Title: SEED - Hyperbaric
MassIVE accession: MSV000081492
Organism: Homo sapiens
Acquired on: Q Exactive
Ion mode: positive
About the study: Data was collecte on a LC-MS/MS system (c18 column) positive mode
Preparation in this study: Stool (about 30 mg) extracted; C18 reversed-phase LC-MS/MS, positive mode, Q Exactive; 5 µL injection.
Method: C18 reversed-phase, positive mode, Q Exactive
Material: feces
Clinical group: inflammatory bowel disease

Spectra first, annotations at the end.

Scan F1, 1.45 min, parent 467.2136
> 56.0500: 26
> 70.0654: 121 C4H8N+
> 72.0810: 237 C4H10N+
> 74.0603: 136 C3H8NO+
> 84.0443: 164 C4H6NO+
> 84.0808: 119 C5H10N+
> 86.0964: 198 C5H12N+
> 88.0395: 59 C3H6NO2+
> 101.0711: 58 C4H9N2O+
> 102.0549: 261 C4H8NO2+
> 104.0528: 87
> 110.0711: 114 C5H8N3+
> 120.0808: 1000 C8H10N+
> 129.1021: 144 C6H13N2O+
> 136.0757: 650 C8H10NO+
> 140.0709: 129 C7H10NO2+
> 141.0658: 30
> 159.0766: 95 C6H11N2O3+
> 166.0863: 112 C9H12NO2+
> 168.0660: 97 C8H10NO3+
> 173.0558: 74 C6H9N2O4+
> 173.0929: 56 C7H13N2O3+
> 185.0924: 94 C8H13N2O3+
> 187.0718: 99 C7H11N2O4+
> 203.1025: 414 C8H15N2O4+
> 230.0773: 28
> 231.0966: 394
> 237.1231: 518 C12H17N2O3+
Scan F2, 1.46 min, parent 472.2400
> 70.0654: 1000 C4H8N+
> 72.0810: 238 C4H10N+
> 84.0446: 131 C4H6NO+
> 84.0806: 196 C5H10N+
> 86.0966: 424 C5H12N+
> 87.0555: 44 C3H7N2O+
> 102.0551: 86 C4H8NO2+
> 110.0714: 42 C5H8N3+
> 126.0546: 52 C6H8NO2+
> 129.1023: 237 C6H13N2O+
> 132.1021: 40 C6H14NO2+
> 136.0763: 51 C8H10NO+
> 143.1186: 32
> 171.1121: 28
> 172.0721: 33
> 173.0918: 226 C7H13N2O3+
> 173.1284: 31
> 183.1497: 53 C10H19N2O+
> 187.1080: 160 C8H15N2O3+
> 200.1379: 28
> 201.1237: 127 C9H17N2O3+
> 225.0895: 32
> 229.1547: 900 C11H21N2O3+
> 230.1579: 27
> 244.0914: 31
> 245.1137: 41 C10H17N2O5+
> 271.0967: 199
> 288.1230: 115
Scan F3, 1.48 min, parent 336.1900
> 55.0549: 38
> 56.0499: 43 C3H6N+
> 60.0449: 35
> 70.0654: 285 C4H8N+
> 72.0810: 756 C4H10N+
> 74.0603: 68 C3H8NO+
> 84.0445: 80 C4H6NO+
> 84.0808: 222 C5H10N+
> 86.0965: 372 C5H12N+
> 102.0553: 36
> 104.0529: 66
> 110.0715: 47 C5H8N3+
> 118.0859: 40
> 120.0808: 1000 C8H10N+
> 121.0840: 49
> 129.1023: 164 C6H13N2O+
> 136.0757: 45 C8H10NO+
> 159.1132: 39
> 182.0819: 36
> 190.0969: 41 C10H12N3O+ (loss of C7H14O3)
> 205.1181: 38
> 218.0921: 23
> 219.1493: 406 C13H19N2O+ (loss of C4H7NO3)
> 220.1530: 49
> 235.1441: 42 C13H19N2O2+ (loss of C4H7NO2)
> 237.1230: 138 C12H17N2O3+ (loss of C5H9NO)
> 247.1436: 138 C14H19N2O2+ (loss of C3H7NO2)
> 336.1873: 21
Scan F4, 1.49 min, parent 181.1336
> 69.0701: 28
> 80.0496: 149 C5H6N+ (loss of C5H11NO)
> 84.0809: 86 C5H10N+ (loss of C5H7NO)
> 86.0965: 264 C5H12N+ (loss of C5H5NO)
> 108.0443: 59 C6H6NO+ (loss of C4H11N)
> 121.0648: 82 C8H9O+ (loss of C2H8N2)
> 136.1121: 1000 C9H14N+ (loss of CH3NO)
> 137.1155: 53
> 153.1386: 200 C9H17N2+ (loss of CO)
> 163.1231: 28
> 164.1070: 40
> 181.1335: 244 precursor
Scan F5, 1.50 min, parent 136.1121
> 56.9654: 6
> 69.0703: 19 C5H9+ (loss of C4H5N)
> 80.0496: 122 C5H6N+ (loss of C4H8)
> 91.0542: 146 C7H7+ (loss of C2H7N)
> 95.0491: 5
> 108.0808: 15 C7H10N+ (loss of C2H4)
> 136.1121: 1000 precursor
Scan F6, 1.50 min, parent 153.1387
> 58.0656: 70 C3H8N+ (loss of C6H9N)
> 59.0734: 98
> 69.0701: 48 C5H9+ (loss of C4H8N2)
> 80.0496: 293 C5H6N+ (loss of C4H11N)
> 84.0809: 130 C5H10N+ (loss of C4H7N)
> 86.0965: 427 C5H12N+ (loss of C4H5N)
> 95.0604: 132 C5H7N2+ (loss of C4H10)
> 107.0491: 51
> 108.0442: 32
> 108.0806: 32
> 110.0840: 32
> 121.0466: 33
> 126.0914: 34
> 130.0167: 31
> 130.0521: 78
> 135.0916: 37
> 136.0392: 144
> 136.0872: 35
> 136.1121: 1000 C9H14N+ (loss of NH3)
> 137.1158: 57
> 139.0573: 220
> 153.1387: 557 precursor
Scan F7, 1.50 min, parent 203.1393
> 58.0656: 49 C3H8N+ (loss of C6H11NO3)
> 69.0701: 49 C5H9+ (loss of C4H10N2O3)
> 70.0654: 37
> 72.0811: 128 C4H10N+ (loss of C5H9NO3)
> 75.0555: 105 C2H7N2O+ (loss of C7H12O2)
> 84.0447: 53 C4H6NO+ (loss of C5H13NO2)
> 84.0809: 161 C5H10N+ (loss of C4H9NO3)
> 86.0965: 1000 C5H12N+ (loss of C4H7NO3)
> 87.0999: 39
> 112.1121: 810 C7H14N+ (loss of C2H5NO3)
> 124.0759: 38
> 126.0551: 83 C6H8NO2+ (loss of C3H11NO)
> 129.1386: 979 C7H17N2+ (loss of C2H2O3)
> 132.1019: 98 C6H14NO2+ (loss of C3H5NO)
> 138.0551: 87
> 143.1180: 504 C7H15N2O+ (loss of C2H4O2)
> 144.0654: 40 C6H10NO3+ (loss of C3H9N)
> 146.1175: 254 C7H16NO2+ (loss of C2H3NO)
> 203.1397: 38 precursor
Scan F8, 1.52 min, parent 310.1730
> 55.0547: 14
> 56.0500: 16
> 69.0702: 32 C5H9+
> 70.0654: 123 C4H8N+
> 72.0811: 201 C4H10N+
> 74.0604: 52 C3H8NO+
> 82.0651: 14
> 84.0445: 69 C4H6NO+
> 84.0809: 274 C5H10N+
> 86.0965: 276 C5H12N+
> 98.0212: 36 C2H5NNaO2+
> 102.0550: 15
> 110.0713: 53 C5H8N3+
> 116.0705: 33 C5H10NO2+ (loss of C8H15N2NaO2)
> 120.0810: 93 C8H10N+ (loss of C5H15N2NaO4)
> 129.1022: 169 C6H13N2O+ (loss of C7H12NNaO3)
> 130.0859: 16
> 132.1019: 19
> 136.0756: 43 C8H10NO+ (loss of C5H15N2NaO3)
> 140.0681: 118 C5H11NNaO2+ (loss of C8H14N2O2)
> 165.0999: 14
> 193.0956: 15
> 211.1054: 632 C8H16N2NaO3+ (loss of C5H9NO)
> 212.1091: 33
> 241.0857: 20
> 259.0958: 15
> 265.1545: 35
> 310.1732: 1000 precursor
Scan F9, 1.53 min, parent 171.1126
> 55.0547: 21
> 69.0701: 109 C5H9+ (loss of C3H6N2O2)
> 72.0446: 212 C3H6NO+ (loss of C5H9NO)
> 72.0811: 120 C4H10N+ (loss of C4H5NO2)
> 75.0555: 291 C2H7N2O+ (loss of C6H8O)
> 83.0855: 44 C6H11+ (loss of C2H4N2O2)
> 84.0809: 60 C5H10N+ (loss of C3H5NO2)
> 84.9597: 162
> 86.0965: 1000 C5H12N+ (loss of C3H3NO2)
> 88.9526: 184
> 89.0710: 329 C3H9N2O+ (loss of C5H6O)
> 89.9397: 56
> 102.9703: 41
> 106.9630: 43
> 107.9502: 96
> 125.9611: 128
> 126.0913: 277 C7H12NO+ (loss of CH3NO)
> 130.9665: 198
> 143.1180: 335 C7H15N2O+ (loss of CO)
> 148.9770: 521
> 154.1225: 40
Scan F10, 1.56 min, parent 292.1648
> 56.0499: 19
> 60.0448: 22
> 70.0654: 257 C4H8N+
> 72.0810: 300 C4H10N+
> 74.0604: 24
> 84.0445: 72 C4H6NO+
> 84.0809: 221 C5H10N+
> 86.0965: 332 C5H12N+
> 110.0713: 87 C5H8N3+ (loss of C10H14O3)
> 120.0809: 19
> 121.0760: 232 C7H9N2+ (loss of C8H13NO3)
> 129.1024: 114 C6H13N2O+ (loss of C9H9NO2)
> 136.0757: 22
> 147.0442: 24
> 149.0710: 511 C8H9N2O+ (loss of C7H13NO2)
> 150.0785: 52
> 151.0867: 47 C8H11N2O+ (loss of C7H11NO2)
> 156.0772: 45 C6H10N3O2+ (loss of C9H12O)
> 167.0815: 927 C8H11N2O2+ (loss of C7H11NO)
> 168.0894: 222 C8H12N2O2+•
> 188.0703: 78 C11H10NO2+ (loss of C4H12N2O)
> 205.0975: 25
> 215.1398: 20
> 274.1546: 330 C15H20N3O2+ (loss of H2O)
> 292.1652: 1000 precursor
Scan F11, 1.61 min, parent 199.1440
> 55.9348: 55
> 70.0654: 66 C4H8N+ (loss of C6H11NO2)
> 72.0811: 134 C4H10N+ (loss of C6H9NO2)
> 74.0967: 182 C4H12N+ (loss of C6H7NO2)
> 84.0809: 149 C5H10N+ (loss of C5H9NO2)
> 86.0965: 281 C5H12N+ (loss of C5H7NO2)
> 88.9684: 62
> 100.0757: 1000 C5H10NO+ (loss of C5H9NO)
> 114.9711: 51
> 125.0022: 83
> 125.9611: 20
> 128.9507: 274
> 135.9453: 101
> 146.9615: 219
> 153.9556: 64
> 158.0028: 24
> 158.9615: 94
> 176.9812: 45
> 181.1333: 36
> 182.1172: 72 C10H16NO2+ (loss of NH3)
> 199.1438: 44 precursor
Scan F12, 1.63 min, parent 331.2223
> 55.0547: 25
> 70.0654: 40
> 72.0810: 44 C4H10N+
> 84.0808: 37
> 86.0965: 378 C5H12N+
> 100.0758: 28
> 101.0597: 96 C5H9O2+
> 101.0703: 26
> 112.0756: 64 C6H10NO+
> 116.0705: 96 C5H10NO2+
> 129.1022: 43 C6H13N2O+
> 168.1383: 253 C10H18NO+ (loss of C6H13NO4)
> 173.1285: 69 C8H17N2O2+ (loss of C8H14O3)
> 186.1488: 1000 C10H20NO2+ (loss of C6H11NO3)
> 187.1446: 69 C9H19N2O2+ (loss of C7H12O3)
> 196.1331: 79 C11H18NO2+ (loss of C5H13NO3)
> 201.1232: 24
> 331.2224: 306 precursor
Scan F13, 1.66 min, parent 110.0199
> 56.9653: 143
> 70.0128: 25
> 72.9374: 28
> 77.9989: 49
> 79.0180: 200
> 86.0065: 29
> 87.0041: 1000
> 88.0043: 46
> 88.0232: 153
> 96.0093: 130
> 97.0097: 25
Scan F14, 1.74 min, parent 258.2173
> 70.0654: 37 C4H8N+ (loss of C9H20N2O2)
> 72.0810: 44 C4H10N+ (loss of C9H18N2O2)
> 84.0809: 125 C5H10N+ (loss of C8H18N2O2)
> 86.0965: 426 C5H12N+ (loss of C8H16N2O2)
> 128.1070: 146 C7H14NO+ (loss of C6H14N2O)
> 129.1022: 34 C6H13N2O+ (loss of C7H15NO)
> 145.1336: 1000 C7H17N2O+ (loss of C6H11NO)
> 146.1371: 39
> 258.2174: 348 precursor
Scan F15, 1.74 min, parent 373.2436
> 70.0654: 100 C4H8N+
> 72.0810: 95 C4H10N+
> 74.0603: 20
> 84.0444: 92 C4H6NO+
> 84.0809: 518 C5H10N+
> 86.0601: 21
> 86.0965: 315 C5H12N+
> 101.1074: 35
> 102.0549: 68 C4H8NO2+
> 120.0655: 23
> 129.1022: 1000 C6H13N2O+
> 130.0501: 62 C5H8NO3+
> 130.1057: 32
> 147.1129: 32
> 148.0604: 106 C5H10NO4+
> 197.1284: 72 C10H17N2O2+ (loss of C7H16N2O3)
> 197.1651: 38
> 224.1755: 22
> 242.1872: 39
> 243.1706: 22
> 260.1613: 20
> 260.1965: 60 C12H26N3O3+ (loss of C5H7NO2)
> 351.1241: 25
> 373.2438: 60 precursor
Scan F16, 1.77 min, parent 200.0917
> 70.0654: 135 C4H8N+ (loss of C5H6O4)
> 72.0810: 189 C4H10N+ (loss of C5H4O4)
> 74.0966: 100
> 83.0856: 102 C6H11+ (loss of C3H3NO4)
> 84.0809: 236 C5H10N+ (loss of C4H4O4)
> 86.0965: 1000 C5H12N+ (loss of C4H2O4)
> 88.0393: 262 C3H6NO2+ (loss of C6H8O2)
> 98.0600: 181 C5H8NO+ (loss of C4H6O3)
> 100.0757: 399 C5H10NO+ (loss of C4H4O3)
> 111.0804: 383 C7H11O+ (loss of C2H3NO3)
> 112.0756: 314 C6H10NO+ (loss of C3H4O3)
> 116.0706: 372 C5H10NO2+ (loss of C4H4O2)
> 122.0599: 276 C7H8NO+ (loss of C2H6O3)
> 126.0915: 116 C7H12NO+ (loss of C2H2O3)
> 128.9507: 308
> 130.0863: 225 C6H12NO2+ (loss of C3H2O2)
> 135.9453: 106
> 136.0758: 279 C8H10NO+ (loss of CH2O2 + H2O)
> 139.0753: 172 C8H11O2+ (loss of CH3NO2)
> 140.0706: 687 C7H10NO2+ (loss of C2H4O2)
> 146.9613: 236
> 153.9558: 90
> 154.0860: 214 C8H12NO2+ (loss of CH2O2)
> 155.9745: 91
> 158.9612: 111
> 182.0810: 151 C9H12NO3+ (loss of H2O)
> 184.1330: 117
> 200.0917: 242 precursor
Scan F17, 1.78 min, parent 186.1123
> 55.9349: 250
> 69.0702: 69 C5H9+ (loss of C4H7NO3)
> 70.0655: 73 C4H8N+ (loss of C5H8O3)
> 72.0810: 117 C4H10N+ (loss of C5H6O3)
> 84.0445: 175 C4H6NO+ (loss of C5H10O2)
> 84.0809: 108 C5H10N+ (loss of C4H6O3)
> 84.9597: 323
> 86.0601: 196 C4H8NO+ (loss of C5H8O2)
> 86.0965: 362 C5H12N+ (loss of C4H4O3)
> 90.9478: 153
> 102.9703: 100
> 105.9348: 135
> 112.0756: 79 C6H10NO+ (loss of C3H6O2)
> 113.9635: 85
> 123.9453: 228
> 126.0549: 219 C6H8NO2+ (loss of C3H8O)
> 128.9506: 184
> 129.1019: 89
> 135.9450: 106
> 136.9531: 102
> 140.1068: 513 C8H14NO+ (loss of CH2O2)
> 146.9613: 132
> 153.9556: 65
> 163.0027: 69
> 163.9402: 358
> 168.1019: 1000 C9H14NO2+ (loss of H2O)
> 181.9507: 215
> 186.1124: 80 precursor
Scan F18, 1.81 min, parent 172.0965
> 55.0547: 103 C4H7+ (loss of C4H7NO3)
> 69.0338: 69 C4H5O+ (loss of C4H9NO2)
> 69.0704: 30
> 72.0446: 114 C3H6NO+ (loss of C5H8O2)
> 72.0809: 55 C4H10N+ (loss of C4H4O3)
> 83.0493: 38
> 83.0857: 190 C6H11+ (loss of C2H3NO3)
> 84.0811: 43 C5H10N+ (loss of C3H4O3)
> 84.9598: 120
> 86.0965: 146 C5H12N+ (loss of C3H2O3)
> 89.0710: 146
> 89.9400: 44
> 98.0966: 55 C6H12N+ (loss of C2H2O3)
> 99.0036: 29
> 107.9503: 89
> 122.0191: 176
> 125.9611: 84
> 126.0913: 1000 C7H12NO+ (loss of CH2O2)
> 127.0945: 51
> 130.9664: 179
> 132.0037: 49
> 148.9770: 371
> 149.9616: 31
> 150.0142: 274
> 154.1227: 89
> 156.1387: 41
> 172.0971: 232 precursor
Scan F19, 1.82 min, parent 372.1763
> 70.0654: 332 C4H8N+
> 72.0810: 298 C4H10N+
> 74.0602: 48 C3H8NO+
> 84.0445: 563 C4H6NO+
> 84.0809: 344 C5H10N+
> 86.0965: 918 C5H12N+
> 87.1000: 24
> 88.0392: 45 C3H6NO2+
> 102.0549: 426 C4H8NO2+
> 110.0713: 75 C5H8N3+
> 113.0713: 26
> 116.0705: 47 C5H10NO2+
> 129.0658: 98 C5H9N2O2+
> 129.1021: 346 C6H13N2O+
> 130.0499: 341 C5H8NO3+
> 130.0862: 25
> 136.0758: 21
> 141.0656: 70 C6H9N2O2+
> 147.1127: 21
> 148.0604: 1000 C5H10NO4+
> 173.1286: 20
> 185.0925: 27
> 197.1285: 572 C10H17N2O2+ (loss of C6H9NO5)
> 198.1327: 21
> 225.1231: 119 C11H17N2O3+ (loss of C5H9NO4)
Scan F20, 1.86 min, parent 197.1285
> 69.0702: 46 C5H9+ (loss of C5H8N2O2)
> 70.0654: 47 C4H8N+ (loss of C6H9NO2)
> 72.0811: 26
> 80.0497: 149 C5H6N+ (loss of C5H11NO2)
> 84.0445: 126 C4H6NO+ (loss of C6H11NO)
> 84.0809: 144 C5H10N+ (loss of C5H7NO2)
> 86.0965: 413 C5H12N+ (loss of C5H5NO2)
> 129.0655: 55 C5H9N2O2+ (loss of C5H8)
> 129.1019: 31
> 136.1121: 1000 C9H14N+ (loss of CH3NO2)
> 137.1162: 28
> 153.1386: 240 C9H17N2+ (loss of CO2)
> 179.1180: 59 C10H15N2O+ (loss of H2O)
> 197.1282: 111 precursor
Scan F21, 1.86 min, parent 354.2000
> 60.0447: 17 C2H6NO+
> 70.0654: 211 C4H8N+
> 72.0810: 135 C4H10N+
> 74.0603: 16 C3H8NO+
> 84.0444: 38 C4H6NO+
> 84.0809: 174 C5H10N+
> 86.0965: 224 C5H12N+
> 87.0996: 15
> 88.0391: 15 C3H6NO2+
> 96.0419: 43 C3H7NNaO+
> 102.0550: 15 C4H8NO2+
> 110.0713: 43 C5H8N3+
> 120.0808: 145 C8H10N+
> 124.0759: 49 C7H10NO+
> 129.1022: 123 C6H13N2O+
> 136.0757: 61 C8H10NO+
> 140.0680: 37 C5H11NNaO2+
> 142.0476: 56 C4H9NNaO3+
> 143.1178: 42 C7H15N2O+
> 152.1070: 15 C9H14NO+
> 154.0834: 30 C6H13NNaO2+
> 197.0902: 117 C7H14N2NaO3+ (loss of C8H15NO2)
> 211.1053: 182 C8H16N2NaO3+ (loss of C7H13NO2)
> 241.1157: 133 C9H18N2NaO4+ (loss of C6H11NO)
> 253.1530: 16 C11H22N2NaO3+ (loss of C4H7NO2)
> 255.1315: 199 C10H20N2NaO4+ (loss of C5H9NO)
> 310.1732: 270 C13H25N3NaO4+ (loss of C2H4O)
> 354.2003: 1000 precursor
Scan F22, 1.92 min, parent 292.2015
> 69.0702: 27
> 70.0654: 111 C4H8N+
> 72.0810: 141 C4H10N+
> 74.0603: 20
> 84.0447: 35
> 84.0809: 137 C5H10N+
> 86.0965: 1000 C5H12N+
> 87.0998: 23
> 88.0392: 26
> 103.1230: 451 C5H15N2+ (loss of C11H11NO2)
> 110.0712: 59 C5H8N3+ (loss of C11H18O2)
> 116.0703: 51 C5H10NO2+ (loss of C11H16N2)
> 120.0808: 511 C8H10N+ (loss of C8H16N2O2)
> 129.1022: 90 C6H13N2O+ (loss of C10H13NO)
> 132.1017: 21
> 136.0755: 25
> 145.1333: 22
> 149.0711: 27
> 162.0913: 378 C10H12NO+ (loss of C6H14N2O)
> 163.0947: 22
> 167.0784: 91
> 168.1021: 23
> 190.0864: 59 C11H12NO2+ (loss of C5H14N2)
> 250.1913: 52 C14H24N3O+ (loss of C2H2O)
> 274.1549: 34
> 274.1910: 69 C16H24N3O+ (loss of H2O)
> 275.1382: 45
> 292.2009: 583 precursor

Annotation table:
F1 (467.2136): Composition C21H31N4O8+; not identified further. Confidence 1.00.
F2 (472.2400): Ion C20H34N5O8+, likely [M+H]+ of C20H33N5O8; structure open.
F3 (336.1900): Ion C17H26N3O4+, likely [M+H]+ of C17H25N3O4; structure open. Confidence 0.97.
Chance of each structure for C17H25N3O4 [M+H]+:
Phe-Val-Ala, CC(NC(=O)C(NC(=O)C(N)Cc1ccccc1)C(C)C)C(=O)O, p=0.45
Phe-Ala-Val, CC(NC(=O)C(N)Cc1ccccc1)C(=O)NC(C(=O)O)C(C)C, p=0.08
not listed, p=0.47
F4 (181.1336): Ion C10H17N2O+, likely [M+H]+ of C10H16N2O; structure open.
Chance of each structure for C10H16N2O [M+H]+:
NCCCCCn1cccc1C=O (in silico), p=0.19
not listed, p=0.81
F5 (136.1121): Composition C9H14N+; not identified further. Possibly formed in the source. Confidence 1.00.
F6 (153.1387): Composition C9H17N2+; not identified further. Possibly formed in the source. Confidence 1.00. Possibly an in-source product of F4.
F7 (203.1393): Composition C9H19N2O3+; not identified further. Class: Carboxylic acids and derivatives. Confidence 1.00.
F8 (310.1730): Ion C13H25N3NaO4+, likely [M+Na]+ of C13H25N3O4; structure open.
Chance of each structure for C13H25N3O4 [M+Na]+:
Gly-Ile-Val, CCC(C)C(NC(=O)CN)C(=O)NC(C(=O)O)C(C)C, p=0.13
Gly-Leu-Val, CC(C)CC(NC(=O)CN)C(=O)NC(C(=O)O)C(C)C, p=0.04
Ile-Gly-Val, CCC(C)C(N)C(=O)NCC(=O)NC(C(=O)O)C(C)C, p=0.03
not listed, p=0.80
F9 (171.1126): Composition C8H15N2O2+; not identified further. Possibly formed in the source. Confidence 1.00.
F10 (292.1648): Tentative composition C15H22N3O3+.
F11 (199.1440): Composition C10H19N2O2+; not identified further.
F12 (331.2223): Ion C16H31N2O5+, likely [M+H]+ of C16H30N2O5; structure open.
F13 (110.0199): No annotation.
F14 (258.2173): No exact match. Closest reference: isoleucyl-lysine, CCC(C)C(N)C(=O)NC(CCCCN)C(=O)O ([M+H]+ 260.1969), shifted by -1.9793 (+CH2 -O). Formula C13H27N3O2, [M+H]+. The link is tentative.
F15 (373.2436): Ion C17H33N4O5+, likely [M+H]+ of C17H32N4O5; structure open. Confidence 0.97.
F16 (200.0917): Ion C9H14NO4+, likely [M+H]+ of C9H13NO4; structure open.
Chance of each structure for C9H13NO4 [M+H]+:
2-(4-acetyl-5-methyl-2-oxopyrrolidin-3-yl)acetic acid, CC(=O)C1C(C)NC(=O)C1CC(=O)O, p=0.09
1-(2-oxobutanoyl)pyrrolidine-2-carboxylic acid, CCC(=O)C(=O)N1CCCC1C(=O)O, p=0.09
not listed, p=0.82
F17 (186.1123): Composition C9H16NO3+; not identified further.
F18 (172.0965): Ion C8H14NO3+, likely [M+H]+ of C8H13NO3; structure open.
F19 (372.1763): Ion C16H26N3O7+, likely [M+H]+ of C16H25N3O7; structure open. Confidence 0.91.
Chance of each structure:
CC(C)CC(NC(=O)C1CCC(=O)N1)C(=O)NC(CCC(=O)O)C(=O)O as [M+H]+ (in silico), p=0.15
Glu-Leu-Glu, CC(C)CC(NC(=O)C(N)CCC(=O)O)C(=O)NC(CCC(=O)O)C(=O)O as [M+H-H2O]+, p=0.10
not listed, p=0.75
F20 (197.1285): Tentative composition C10H17N2O2+. Confidence 0.71.
F21 (354.2000): Ion C15H29N3NaO5+, likely [M+Na]+ of C15H29N3O5; structure open. Confidence 0.93.
F22 (292.2015): Ion C16H26N3O2+, likely [M+H]+ of C16H25N3O2; structure open. Class: Carboxylic acids and derivatives. Confidence 0.86.
Chance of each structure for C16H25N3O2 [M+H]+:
CC(=O)NC(Cc1ccccc1)C(=O)NCCCCCN (in silico), p=0.22
not listed, p=0.78
